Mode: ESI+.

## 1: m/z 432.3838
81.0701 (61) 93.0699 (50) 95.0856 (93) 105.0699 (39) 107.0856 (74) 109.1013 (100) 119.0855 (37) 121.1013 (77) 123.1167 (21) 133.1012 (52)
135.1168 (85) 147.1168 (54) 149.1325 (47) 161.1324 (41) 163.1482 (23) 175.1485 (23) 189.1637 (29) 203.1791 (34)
Composition C28H50NO2+; not identified further. It comes off at 8.1 min.
Annotated peaks: 203.1791 = C15H23+; 189.1637 = C14H21+; 175.1485 = C13H19+; 163.1482 = C12H19+; 161.1324 = C12H17+; 149.1325 = C11H17+; 147.1168 = C11H15+; 135.1168 = C10H15+; 133.1012 = C10H13+; 123.1167 = C9H15+; 121.1013 = C9H13+; 119.0855 = C9H11+; 109.1013 = C8H13+; 107.0856 = C8H11+; 105.0699 = C8H9+; 95.0856 = C7H11+; 93.0699 = C7H9+; 81.0701 = C6H9+

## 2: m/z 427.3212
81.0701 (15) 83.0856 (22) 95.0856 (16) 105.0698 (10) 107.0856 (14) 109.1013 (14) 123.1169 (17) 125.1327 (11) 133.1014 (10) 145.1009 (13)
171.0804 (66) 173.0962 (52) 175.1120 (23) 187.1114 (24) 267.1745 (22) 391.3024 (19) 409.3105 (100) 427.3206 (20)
Composition C28H43O3+; not identified further. It comes off at 6.3 min.
Annotated peaks: 427.3206 = precursor; 409.3105 = C28H41O2+ (H2O lost); 267.1745 = C19H23O+; 187.1114 = C13H15O+; 175.1120 = C12H15O+; 173.0962 = C12H13O+; 171.0804 = C12H11O+; 145.1009 = C11H13+; 133.1014 = C10H13+; 125.1327 = C9H17+; 123.1169 = C9H15+; 109.1013 = C8H13+; 107.0856 = C8H11+; 105.0698 = C8H9+; 95.0856 = C7H11+; 83.0856 = C6H11+; 81.0701 = C6H9+

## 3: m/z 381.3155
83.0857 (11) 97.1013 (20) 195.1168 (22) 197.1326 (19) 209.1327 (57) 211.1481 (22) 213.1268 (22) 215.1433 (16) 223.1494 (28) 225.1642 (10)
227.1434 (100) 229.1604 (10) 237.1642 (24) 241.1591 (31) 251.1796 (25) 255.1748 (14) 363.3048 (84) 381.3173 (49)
Composition C27H41O+; not identified further. It comes off at 7.2 min.
Annotated peaks: 381.3173 = precursor; 363.3048 = C27H39+ (H2O lost); 255.1748 = C18H23O+; 251.1796 = C19H23+; 241.1591 = C17H21O+; 237.1642 = C18H21+; 227.1434 = C16H19O+; 225.1642 = C17H21+; 223.1494 = C17H19+; 215.1433 = C15H19O+; 213.1268 = C15H17O+; 211.1481 = C16H19+; 209.1327 = C16H17+; 197.1326 = C15H17+; 195.1168 = C15H15+; 97.1013 = C7H13+; 83.0857 = C6H11+

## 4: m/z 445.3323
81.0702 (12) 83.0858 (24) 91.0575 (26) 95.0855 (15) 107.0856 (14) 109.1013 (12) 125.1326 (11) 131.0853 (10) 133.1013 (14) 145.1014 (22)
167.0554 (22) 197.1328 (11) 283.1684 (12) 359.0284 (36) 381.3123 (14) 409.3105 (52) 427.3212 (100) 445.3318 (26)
Composition C28H45O4+; not identified further. It comes off at 6.4 min.
Possible structures for C28H44O4 [M+H]+ (probability): 3beta,5alpha,9alpha-trihydroxyergosta-7,22-dien-6-one, CC(C)C(C)C=CC(C)C1CCC2C3=CC(=O)C4(O)CC(O)CCC4(C)C3(O)CCC21C, p=0.18; CC(C)C(C)C=CC(C)C1CCC2C3=CC(=O)C4(O)C(O)C(O)CCC4(C)C3CCC21C, p=0.05; CC(C)C(C)C=CC(C)C1CCC2C3(CCC12C)CC(=O)C1(O)CC(O)CCC1(C)C3=O, p=0.05; CC(C)C(C)C=CC(C)C1CCC2C3=CC(=O)C4CCC(O)C(O)(O)C4(C)C3CCC21C, p=0.04; ergosta-7,22-dien-3beta,9alpha,14beta-trihydroxyl-6-one, CC(C)C(C)C=CC(C)C1CCC2(O)C3=CC(=O)C4CC(O)CCC4(C)C3(O)CCC12C, p=0.04; other, p=0.64
Annotated peaks: 445.3318 = precursor; 427.3212 = C28H43O3+ (H2O lost); 409.3105 = C28H41O2+ (2 H2O lost); 197.1328 = C15H17+; 145.1014 = C11H13+; 133.1013 = C10H13+; 131.0853 = C10H11+; 125.1326 = C9H17+; 109.1013 = C8H13+; 107.0856 = C8H11+; 95.0855 = C7H11+; 83.0858 = C6H11+; 81.0702 = C6H9+

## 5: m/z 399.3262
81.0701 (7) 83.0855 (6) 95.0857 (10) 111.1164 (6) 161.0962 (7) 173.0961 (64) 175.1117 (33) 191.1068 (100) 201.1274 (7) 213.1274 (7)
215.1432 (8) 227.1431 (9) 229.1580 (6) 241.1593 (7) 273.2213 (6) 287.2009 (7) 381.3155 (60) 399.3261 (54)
Composition C27H43O2+; not identified further. Likely class: Steroids and steroid derivatives. It comes off at 7.6 min.
Annotated peaks: 399.3261 = precursor; 381.3155 = C27H41O+ (H2O lost); 287.2009 = C19H27O2+; 273.2213 = C19H29O+; 241.1593 = C17H21O+; 229.1580 = C16H21O+; 227.1431 = C16H19O+; 215.1432 = C15H19O+; 213.1274 = C15H17O+; 201.1274 = C14H17O+; 191.1068 = C12H15O2+; 175.1117 = C12H15O+; 173.0961 = C12H13O+; 161.0962 = C11H13O+; 111.1164 = C8H15+; 95.0857 = C7H11+; 83.0855 = C6H11+; 81.0701 = C6H9+

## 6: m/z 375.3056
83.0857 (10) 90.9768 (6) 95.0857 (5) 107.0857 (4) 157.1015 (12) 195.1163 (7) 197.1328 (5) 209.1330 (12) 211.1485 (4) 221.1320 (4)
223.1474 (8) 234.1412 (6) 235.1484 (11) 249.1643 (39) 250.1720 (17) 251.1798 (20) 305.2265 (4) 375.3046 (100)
Composition C28H39+; not identified further. It comes off at 7.9 min.
Annotated peaks: 375.3046 = precursor; 305.2265 = C23H29+ (C5H10 lost); 251.1798 = C19H23+; 250.1720 = C19H22+•; 249.1643 = C19H21+; 235.1484 = C18H19+; 234.1412 = C18H18+•; 223.1474 = C17H19+; 221.1320 = C17H17+; 211.1485 = C16H19+; 209.1330 = C16H17+; 197.1328 = C15H17+; 195.1163 = C15H15+; 157.1015 = C12H13+; 107.0857 = C8H11+; 95.0857 = C7H11+; 83.0857 = C6H11+

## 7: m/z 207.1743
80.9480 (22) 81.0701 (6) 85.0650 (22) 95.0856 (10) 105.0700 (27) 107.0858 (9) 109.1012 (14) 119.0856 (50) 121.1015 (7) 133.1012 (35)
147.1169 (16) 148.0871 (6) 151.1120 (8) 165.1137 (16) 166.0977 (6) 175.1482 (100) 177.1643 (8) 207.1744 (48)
Composition C14H23O+; not identified further. It comes off at 8.1 min.
Annotated peaks: 207.1744 = precursor; 177.1643 = C13H21+ (CH2O lost); 175.1482 = C13H19+ (CH4O lost); 151.1120 = C10H15O+ (C4H8 lost); 147.1169 = C11H15+ (C3H8O lost); 133.1012 = C10H13+ (C4H10O lost); 121.1015 = C9H13+ (C5H10O lost); 119.0856 = C9H11+ (C5H12O lost); 109.1012 = C8H13+ (C6H10O lost); 107.0858 = C8H11+; 105.0700 = C8H9+; 95.0856 = C7H11+; 85.0650 = C5H9O+; 81.0701 = C6H9+

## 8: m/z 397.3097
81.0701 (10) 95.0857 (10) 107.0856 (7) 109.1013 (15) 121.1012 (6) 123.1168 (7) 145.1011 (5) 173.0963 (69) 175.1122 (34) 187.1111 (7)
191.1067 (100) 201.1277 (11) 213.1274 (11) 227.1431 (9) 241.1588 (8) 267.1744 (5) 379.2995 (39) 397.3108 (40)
Ion C27H41O2+, likely [M+H]+ of C27H40O2; structure open. It comes off at 6.7 min.
Possible structures for C27H40O2 [M+H]+ (probability): CC(C)=CCCC(C)C1CCC2C3=C(CCC21C)C1(C)CCC(O)CC1=CC3=O (in silico), p=0.13; other, p=0.87
Annotated peaks: 397.3108 = precursor; 379.2995 = C27H39O+ (H2O lost); 267.1744 = C19H23O+; 241.1588 = C17H21O+; 227.1431 = C16H19O+; 213.1274 = C15H17O+; 201.1277 = C14H17O+; 191.1067 = C12H15O2+; 187.1111 = C13H15O+; 175.1122 = C12H15O+; 173.0963 = C12H13O+; 145.1011 = C11H13+; 123.1168 = C9H15+; 121.1012 = C9H13+; 109.1013 = C8H13+; 107.0856 = C8H11+; 95.0857 = C7H11+; 81.0701 = C6H9+

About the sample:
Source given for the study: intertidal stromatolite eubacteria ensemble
Acquired on: Q Exactive
Preparation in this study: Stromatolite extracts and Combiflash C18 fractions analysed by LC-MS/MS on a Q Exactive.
Setting: intertidal pool
Study: South African Stromatolites 03/18 Scoenmakerskop
